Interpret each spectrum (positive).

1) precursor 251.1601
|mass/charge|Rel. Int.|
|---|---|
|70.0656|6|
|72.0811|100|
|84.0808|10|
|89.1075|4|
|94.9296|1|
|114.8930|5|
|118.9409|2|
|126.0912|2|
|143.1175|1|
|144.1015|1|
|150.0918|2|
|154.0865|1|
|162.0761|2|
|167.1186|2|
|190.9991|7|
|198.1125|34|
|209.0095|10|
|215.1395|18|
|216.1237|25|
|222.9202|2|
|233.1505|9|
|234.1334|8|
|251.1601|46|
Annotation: Likely formula C10H22N2O5 ([M+H]+, ion C10H23N2O5+). RT 0.2 min.
Assigned peaks: 70.0656: C4H8N+; 72.0811: C4H10N+; 84.0808: C5H10N+; 89.1075: C4H13N2+; 198.1125: C10H16NO3+; 215.1395: C10H19N2O3+; 216.1237: C10H18NO4+; 233.1505: C10H21N2O4+; 234.1334: C10H20NO5+; 251.1601: C10H23N2O5+ (precursor)
Candidates for C10H22N2O5 [M+H]+, with the chance of each: NCCCCNCC(=O)C(O)C(O)C(O)CO (in silico) 5%; NCCCCNC1C(O)OC(CO)C(O)C1O (in silico) 4%; NCCCCNCC1(O)OC(CO)C(O)C1O (in silico) 4%; NCCCCNC(C=O)C(O)C(O)C(O)CO (in silico) 3%; other 84%

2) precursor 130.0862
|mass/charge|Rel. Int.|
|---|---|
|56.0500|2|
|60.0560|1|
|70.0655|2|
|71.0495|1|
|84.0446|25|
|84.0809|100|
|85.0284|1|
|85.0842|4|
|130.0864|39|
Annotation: Likely formula C6H11NO2 ([M+H]+, ion C6H12NO2+). Likely class: Carboxylic acids and derivatives. RT 0.2 min.
Assigned peaks: 84.0446: C4H6NO+; 84.0809: C5H10N+; 130.0864: C6H12NO2+ (precursor)
Candidates for C6H11NO2 [M+H]+, with the chance of each: Pipecolic acid, O=C(O)C1CCCCN1 35%; other 65%

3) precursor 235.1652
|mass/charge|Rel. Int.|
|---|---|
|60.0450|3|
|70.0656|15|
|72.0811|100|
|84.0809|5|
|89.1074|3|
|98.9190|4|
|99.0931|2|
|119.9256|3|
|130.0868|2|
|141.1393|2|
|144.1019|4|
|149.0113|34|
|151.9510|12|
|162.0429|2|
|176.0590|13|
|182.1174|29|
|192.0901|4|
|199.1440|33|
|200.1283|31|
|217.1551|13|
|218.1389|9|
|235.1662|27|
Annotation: Likely formula C10H22N2O4 ([M+H]+, ion C10H23N2O4+). RT 0.2 min.
Assigned peaks: 70.0656: C4H8N+; 72.0811: C4H10N+; 84.0809: C5H10N+; 182.1174: C10H16NO2+; 199.1440: C10H19N2O2+; 200.1283: C10H18NO3+; 217.1551: C10H21N2O3+; 218.1389: C10H20NO4+; 235.1662: C10H23N2O4+ (precursor)
Candidates for C10H22N2O4 [M+H]+, with the chance of each: CC(O)C(O)C(O)C(=O)CNCCCCN (in silico) 6%; CC1OC(O)C(NCCCCN)C(O)C1O (in silico) 6%; CC1OC(NCCCCN)C(O)C(O)C1O (in silico) 3%; other 85%

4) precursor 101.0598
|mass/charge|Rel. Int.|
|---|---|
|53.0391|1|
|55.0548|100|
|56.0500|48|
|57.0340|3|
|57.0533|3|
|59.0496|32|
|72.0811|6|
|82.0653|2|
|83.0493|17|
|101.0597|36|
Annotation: Likely formula C5H8O2 ([M+H]+, ion C5H9O2+). RT 0.2 min.
Assigned peaks: 55.0548: C4H7+; 59.0496: C3H7O+; 83.0493: C5H7O+; 101.0597: C5H9O2+ (precursor)
Candidates for C5H8O2 [M+H]+, with the chance of each: 5-valerolactone, O=C1CCCCO1 25%; 4-pentenoic acid, C=CCCC(=O)O 5%; Gamma-Valerolactone, CC1CCC(=O)O1 5%; Glutaraldehyde, O=CCCCC=O 3%; other 62%

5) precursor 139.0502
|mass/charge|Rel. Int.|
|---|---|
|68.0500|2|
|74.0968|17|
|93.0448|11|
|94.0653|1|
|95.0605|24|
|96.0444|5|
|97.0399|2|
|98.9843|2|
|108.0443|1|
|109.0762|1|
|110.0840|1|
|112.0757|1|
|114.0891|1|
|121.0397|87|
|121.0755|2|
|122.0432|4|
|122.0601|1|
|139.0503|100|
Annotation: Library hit: Urocanic acid; C6H6N2O2; [M+H]+; O=C(O)C=Cc1c[nH]cn1. RT 0.2 min.
Assigned peaks: 68.0500: C4H6N+; 93.0448: C5H5N2+; 95.0605: C5H7N2+; 97.0399: C4H5N2O+; 121.0397: C6H5N2O+; 139.0503: C6H7N2O2+ (precursor)

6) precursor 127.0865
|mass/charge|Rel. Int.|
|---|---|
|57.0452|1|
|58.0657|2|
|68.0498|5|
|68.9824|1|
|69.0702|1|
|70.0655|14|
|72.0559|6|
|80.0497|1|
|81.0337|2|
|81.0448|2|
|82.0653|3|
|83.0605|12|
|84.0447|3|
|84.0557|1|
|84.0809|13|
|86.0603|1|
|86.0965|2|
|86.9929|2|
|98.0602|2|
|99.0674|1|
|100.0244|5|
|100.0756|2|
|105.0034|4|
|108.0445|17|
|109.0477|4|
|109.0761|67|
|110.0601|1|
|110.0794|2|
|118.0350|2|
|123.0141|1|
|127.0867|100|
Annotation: Likely formula C6H10N2O ([M+H]+, ion C6H11N2O+). RT 0.3 min.
Assigned peaks: 68.0498: C4H6N+; 70.0655: C4H8N+; 82.0653: C5H8N+; 83.0605: C4H7N2+; 84.0809: C5H10N+; 109.0761: C6H9N2+; 127.0867: C6H11N2O+ (precursor)

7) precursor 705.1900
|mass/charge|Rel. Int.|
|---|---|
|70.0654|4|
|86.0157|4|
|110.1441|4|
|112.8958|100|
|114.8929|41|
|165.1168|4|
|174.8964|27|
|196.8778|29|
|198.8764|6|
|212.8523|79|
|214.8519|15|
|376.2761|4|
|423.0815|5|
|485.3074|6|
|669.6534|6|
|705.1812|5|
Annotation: Unknown. RT 0.3 min.

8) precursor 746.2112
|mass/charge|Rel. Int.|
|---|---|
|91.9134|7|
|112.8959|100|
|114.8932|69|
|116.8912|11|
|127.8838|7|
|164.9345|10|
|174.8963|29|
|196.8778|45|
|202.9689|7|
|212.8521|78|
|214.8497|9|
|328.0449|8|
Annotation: No annotation. RT 0.3 min.

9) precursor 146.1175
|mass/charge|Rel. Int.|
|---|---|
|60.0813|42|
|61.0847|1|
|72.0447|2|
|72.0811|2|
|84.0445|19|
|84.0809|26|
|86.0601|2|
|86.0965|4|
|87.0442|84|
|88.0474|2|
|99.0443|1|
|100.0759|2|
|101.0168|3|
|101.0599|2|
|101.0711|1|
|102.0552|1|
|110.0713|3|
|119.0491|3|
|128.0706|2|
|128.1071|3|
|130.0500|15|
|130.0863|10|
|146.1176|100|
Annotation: Ion formula C7H16NO2+; adduct and structure open. RT 0.3 min.
Assigned peaks: 60.0813: C3H10N+; 84.0445: C4H6NO+; 84.0809: C5H10N+; 86.0965: C5H12N+; 87.0442: C4H7O2+; 128.1071: C7H14NO+; 130.0863: C6H12NO2+; 146.1176: C7H16NO2+ (precursor)

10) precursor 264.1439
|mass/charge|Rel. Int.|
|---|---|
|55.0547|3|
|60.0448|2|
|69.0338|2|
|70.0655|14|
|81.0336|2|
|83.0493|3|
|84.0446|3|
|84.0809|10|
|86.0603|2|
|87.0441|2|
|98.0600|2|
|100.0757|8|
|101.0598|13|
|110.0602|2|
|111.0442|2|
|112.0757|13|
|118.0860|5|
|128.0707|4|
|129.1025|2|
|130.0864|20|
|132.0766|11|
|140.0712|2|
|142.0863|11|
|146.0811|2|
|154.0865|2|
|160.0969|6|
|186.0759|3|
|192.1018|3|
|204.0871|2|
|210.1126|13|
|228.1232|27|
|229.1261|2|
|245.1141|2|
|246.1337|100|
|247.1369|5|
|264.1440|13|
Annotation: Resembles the [M+H]+ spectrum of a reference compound (CC(CO)NC(C=O)C(O)C(O)C(O)CO, m/z 238.1285); the precursor differs by +C2H2. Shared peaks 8, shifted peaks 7. Formula C11H21NO6, [M+H]+. The formula is firmer than the structure. RT 0.3 min.
Assigned peaks: 84.0446: C4H6NO+; 84.0809: C5H10N+; 86.0603: C4H8NO+; 98.0600: C5H8NO+; 100.0757: C5H10NO+; 110.0602: C6H8NO+; 111.0442: C6H7O2+; 112.0757: C6H10NO+; 118.0860: C5H12NO2+; 130.0864: C6H12NO2+; 140.0712: C7H10NO2+; 142.0863: C7H12NO2+; 154.0865: C8H12NO2+; 192.1018: C11H14NO2+; 210.1126: C11H16NO3+; 228.1232: C11H18NO4+; 246.1337: C11H20NO5+; 264.1440: C11H22NO6+ (precursor)

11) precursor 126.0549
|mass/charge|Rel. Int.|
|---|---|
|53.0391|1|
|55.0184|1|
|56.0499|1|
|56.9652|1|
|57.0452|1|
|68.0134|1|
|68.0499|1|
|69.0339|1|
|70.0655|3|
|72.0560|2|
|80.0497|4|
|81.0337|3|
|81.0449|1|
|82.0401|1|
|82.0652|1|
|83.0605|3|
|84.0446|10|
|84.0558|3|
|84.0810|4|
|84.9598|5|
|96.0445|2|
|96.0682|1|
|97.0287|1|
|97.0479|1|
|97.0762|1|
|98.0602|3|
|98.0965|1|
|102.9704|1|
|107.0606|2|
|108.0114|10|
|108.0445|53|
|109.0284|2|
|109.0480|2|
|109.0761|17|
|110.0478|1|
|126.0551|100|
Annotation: Likely formula C6H7NO2 ([M+H]+, ion C6H8NO2+). RT 0.3 min.
Assigned peaks: 70.0655: C4H8N+; 80.0497: C5H6N+; 81.0337: C5H5O+; 84.0446: C4H6NO+; 98.0602: C5H8NO+; 108.0445: C6H6NO+; 109.0284: C6H5O2+; 126.0551: C6H8NO2+ (precursor)
Candidates for C6H7NO2 [M+H]+, with the chance of each: 4-Aminocatechol, Nc1ccc(O)c(O)c1 8%; 4-iminocyclohexa-1,5-diene-1,3-diol, N=C1C=CC(O)=CC1O 4%; other 88%

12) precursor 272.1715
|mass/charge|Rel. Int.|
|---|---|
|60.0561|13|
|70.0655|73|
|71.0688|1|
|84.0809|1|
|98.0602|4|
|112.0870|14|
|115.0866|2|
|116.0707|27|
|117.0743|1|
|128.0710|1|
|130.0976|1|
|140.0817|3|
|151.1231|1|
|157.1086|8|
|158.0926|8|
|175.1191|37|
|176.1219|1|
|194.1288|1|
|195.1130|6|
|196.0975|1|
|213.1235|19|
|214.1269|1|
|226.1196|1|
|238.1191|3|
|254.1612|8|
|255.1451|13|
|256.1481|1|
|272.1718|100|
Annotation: Likely formula C11H21N5O3 ([M+H]+, ion C11H22N5O3+). RT 0.3 min.
Assigned peaks: 70.0655: C4H8N+; 98.0602: C5H8NO+; 112.0870: C5H10N3+; 116.0707: C5H10NO2+; 140.0817: C6H10N3O+; 157.1086: C6H13N4O+; 158.0926: C6H12N3O2+; 175.1191: C6H15N4O2+; 195.1130: C10H15N2O2+; 213.1235: C10H17N2O3+; 254.1612: C11H20N5O2+; 255.1451: C11H19N4O3+; 272.1718: C11H22N5O3+ (precursor)
Candidates for C11H21N5O3 [M+H]+, with the chance of each: NC(N)=NCCCC(N)C(=O)N1CCCC1C(=O)O 40%; Prolylarginine, N=C(N)NCCCC(NC(=O)C1CCCN1)C(=O)O 7%; other 53%

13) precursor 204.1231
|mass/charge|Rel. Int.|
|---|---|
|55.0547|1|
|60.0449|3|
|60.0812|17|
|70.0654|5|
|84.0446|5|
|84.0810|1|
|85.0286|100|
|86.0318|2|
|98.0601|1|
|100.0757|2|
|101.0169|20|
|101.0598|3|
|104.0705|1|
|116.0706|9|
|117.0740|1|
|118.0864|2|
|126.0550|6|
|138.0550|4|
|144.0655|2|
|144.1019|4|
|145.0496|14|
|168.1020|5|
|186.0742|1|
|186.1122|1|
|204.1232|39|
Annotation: Ion formula C9H18NO4+; adduct and structure open. RT 0.3 min.
Assigned peaks: 60.0812: C3H10N+; 70.0654: C4H8N+; 84.0446: C4H6NO+; 85.0286: C4H5O2+; 116.0706: C5H10NO2+; 126.0550: C6H8NO2+; 138.0550: C7H8NO2+; 144.1019: C7H14NO2+; 145.0496: C6H9O4+; 168.1020: C9H14NO2+; 204.1232: C9H18NO4+ (precursor)

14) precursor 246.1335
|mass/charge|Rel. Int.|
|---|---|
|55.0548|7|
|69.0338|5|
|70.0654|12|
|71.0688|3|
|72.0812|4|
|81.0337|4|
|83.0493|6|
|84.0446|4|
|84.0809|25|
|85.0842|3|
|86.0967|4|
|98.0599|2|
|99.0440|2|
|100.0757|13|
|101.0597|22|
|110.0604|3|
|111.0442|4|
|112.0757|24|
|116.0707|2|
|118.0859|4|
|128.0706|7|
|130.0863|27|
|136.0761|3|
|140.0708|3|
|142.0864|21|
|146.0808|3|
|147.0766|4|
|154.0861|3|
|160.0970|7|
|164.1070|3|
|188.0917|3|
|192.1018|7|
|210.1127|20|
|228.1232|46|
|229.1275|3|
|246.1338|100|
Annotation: Ion formula C11H20NO5+; adduct and structure open. RT 0.3 min.
Assigned peaks: 55.0548: C4H7+; 69.0338: C4H5O+; 70.0654: C4H8N+; 72.0812: C4H10N+; 81.0337: C5H5O+; 83.0493: C5H7O+; 84.0446: C4H6NO+; 84.0809: C5H10N+; 86.0967: C5H12N+; 98.0599: C5H8NO+; 99.0440: C5H7O2+; 100.0757: C5H10NO+; 101.0597: C5H9O2+; 110.0604: C6H8NO+; 111.0442: C6H7O2+; 112.0757: C6H10NO+; 116.0707: C5H10NO2+; 118.0859: C5H12NO2+; 128.0706: C6H10NO2+; 130.0863: C6H12NO2+; 136.0761: C8H10NO+; 140.0708: C7H10NO2+; 142.0864: C7H12NO2+; 146.0808: C6H12NO3+; 154.0861: C8H12NO2+; 160.0970: C7H14NO3+; 164.1070: C10H14NO+; 188.0917: C8H14NO4+; 192.1018: C11H14NO2+; 210.1127: C11H16NO3+; 228.1232: C11H18NO4+; 246.1338: C11H20NO5+ (precursor)

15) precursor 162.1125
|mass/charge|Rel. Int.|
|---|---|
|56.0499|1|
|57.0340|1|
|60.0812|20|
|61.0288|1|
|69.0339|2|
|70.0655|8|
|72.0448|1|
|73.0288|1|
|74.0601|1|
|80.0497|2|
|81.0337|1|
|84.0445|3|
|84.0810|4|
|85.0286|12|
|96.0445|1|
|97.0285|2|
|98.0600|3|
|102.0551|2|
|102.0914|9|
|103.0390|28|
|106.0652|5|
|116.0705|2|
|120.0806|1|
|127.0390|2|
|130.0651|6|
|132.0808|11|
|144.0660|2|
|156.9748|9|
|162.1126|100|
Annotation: Ion formula C7H16NO3+; adduct and structure open. RT 0.3 min.
Assigned peaks: 57.0340: C3H5O+; 60.0812: C3H10N+; 61.0288: C2H5O2+; 69.0339: C4H5O+; 70.0655: C4H8N+; 72.0448: C3H6NO+; 80.0497: C5H6N+; 84.0445: C4H6NO+; 84.0810: C5H10N+; 85.0286: C4H5O2+; 96.0445: C5H6NO+; 98.0600: C5H8NO+; 102.0551: C4H8NO2+; 102.0914: C5H12NO+; 103.0390: C4H7O3+; 116.0705: C5H10NO2+; 162.1126: C7H16NO3+ (precursor)

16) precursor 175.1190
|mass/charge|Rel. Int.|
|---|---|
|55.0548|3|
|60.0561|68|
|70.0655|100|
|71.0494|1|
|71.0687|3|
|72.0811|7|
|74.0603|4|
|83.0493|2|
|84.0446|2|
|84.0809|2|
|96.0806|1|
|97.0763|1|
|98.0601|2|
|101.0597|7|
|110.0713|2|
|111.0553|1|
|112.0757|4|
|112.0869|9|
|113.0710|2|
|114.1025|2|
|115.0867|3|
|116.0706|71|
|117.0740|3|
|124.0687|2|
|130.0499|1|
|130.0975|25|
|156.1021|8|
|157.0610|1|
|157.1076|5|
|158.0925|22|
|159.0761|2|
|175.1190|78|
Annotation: [M+H]+ of Arginine (C6H14N4O2); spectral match. N=C(N)NCCCC(N)C(=O)O Co-elutes with scan 12, which gives this ion as a fragment: possibly formed in the source. RT 0.3 min.
Assigned peaks: 70.0655: C4H8N+; 71.0494: C4H7O+; 72.0811: C4H10N+; 97.0763: C5H9N2+; 98.0601: C5H8NO+; 112.0869: C5H10N3+; 113.0710: C5H9N2O+; 114.1025: C5H12N3+; 115.0867: C5H11N2O+; 116.0706: C5H10NO2+; 130.0975: C5H12N3O+; 157.1076: C6H13N4O+; 158.0925: C6H12N3O2+; 175.1190: C6H15N4O2+ (precursor)

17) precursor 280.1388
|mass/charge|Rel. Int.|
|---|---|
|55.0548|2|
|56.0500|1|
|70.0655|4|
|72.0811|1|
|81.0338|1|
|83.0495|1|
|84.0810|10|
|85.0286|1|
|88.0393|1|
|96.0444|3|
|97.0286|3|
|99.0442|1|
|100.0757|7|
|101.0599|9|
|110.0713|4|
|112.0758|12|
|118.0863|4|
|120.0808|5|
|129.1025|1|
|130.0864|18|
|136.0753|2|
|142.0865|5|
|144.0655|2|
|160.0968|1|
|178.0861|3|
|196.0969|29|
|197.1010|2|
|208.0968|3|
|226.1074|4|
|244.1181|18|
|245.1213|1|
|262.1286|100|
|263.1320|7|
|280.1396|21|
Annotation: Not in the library, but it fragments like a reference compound (CC(CO)NC(C=O)C(O)C(O)C(O)CO) offset by +42.0106 = +C2H2O. 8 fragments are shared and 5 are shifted. Ion C11H22NO7+, neutral C11H21NO7. The formula is firmer than the structure. RT 0.3 min.
Assigned peaks: 84.0810: C5H10N+; 85.0286: C4H5O2+; 97.0286: C5H5O2+; 99.0442: C5H7O2+; 100.0757: C5H10NO+; 112.0758: C6H10NO+; 118.0863: C5H12NO2+; 130.0864: C6H12NO2+; 142.0865: C7H12NO2+; 144.0655: C6H10NO3+; 160.0968: C7H14NO3+; 196.0969: C10H14NO3+; 208.0968: C11H14NO3+; 226.1074: C11H16NO4+; 244.1181: C11H18NO5+; 262.1286: C11H20NO6+; 280.1396: C11H22NO7+ (precursor)

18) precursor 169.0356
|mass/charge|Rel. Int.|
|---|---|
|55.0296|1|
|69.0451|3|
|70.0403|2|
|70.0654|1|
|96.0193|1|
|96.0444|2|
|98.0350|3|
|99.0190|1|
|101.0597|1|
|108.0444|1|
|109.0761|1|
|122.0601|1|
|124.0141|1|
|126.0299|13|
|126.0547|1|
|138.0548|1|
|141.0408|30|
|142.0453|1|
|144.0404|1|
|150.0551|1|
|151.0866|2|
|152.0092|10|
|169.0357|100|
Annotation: [M+H]+, C5H4N4O3, O=c1[nH]c(=O)c2[nH]c(=O)[nH]c2[nH]1, Uric acid [level 2]. RT 0.3 min.
Assigned peaks: 96.0193: C3H2N3O+; 98.0350: C3H4N3O+; 99.0190: C3H3N2O2+; 126.0299: C4H4N3O2+; 141.0408: C4H5N4O2+; 169.0357: C5H5N4O3+ (precursor)

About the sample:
Species: Homo sapiens
Mass spectrometer: Q Exactive
Study design: Untargeted LC-MS/MS of saliva from adults with a range of depressive symptoms, lean to obese, to link the oral microbiome and metabolome with obesity, depressive symptoms and inflammation. Saliva was collected at five times across one day. Water blanks and standard mixes were run alongside.
Material: saliva
Extract: 80% methanol
Time: 10:00 h
Project: SEED - Saliva Dataset
